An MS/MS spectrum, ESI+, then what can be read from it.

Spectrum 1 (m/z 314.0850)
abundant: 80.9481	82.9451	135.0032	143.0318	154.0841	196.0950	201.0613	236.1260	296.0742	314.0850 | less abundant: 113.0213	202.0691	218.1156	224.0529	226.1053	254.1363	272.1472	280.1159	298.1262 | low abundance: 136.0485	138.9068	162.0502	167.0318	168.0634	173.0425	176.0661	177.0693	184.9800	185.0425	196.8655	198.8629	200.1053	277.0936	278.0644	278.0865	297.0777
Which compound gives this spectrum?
Ion formula C11H17NNaO8+; adduct and structure open. Another ion of the same compound would help confirm this. tR 21 s.
Assigned peaks: 314.0850: C11H17NNaO8+ (precursor); 296.0742: C11H15NNaO7+ (loss of H2O); 226.1053: C9H17NNaO4+ (loss of C2O4); 224.0529: C8H11NNaO5+ (loss of C3H6O3); 202.0691: C6H13NNaO5+; 201.0613: C5H13O8+; 196.0950: C8H15NNaO3+; 154.0841: C6H13NNaO2+; 143.0318: C4H8NaO4+; 113.0213: C3H6NaO3+

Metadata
Species: Homo sapiens
MS platform: Q Exactive
Material: serum
Title: U19 T1000 Serum Untargeted Metabolomics
Tags: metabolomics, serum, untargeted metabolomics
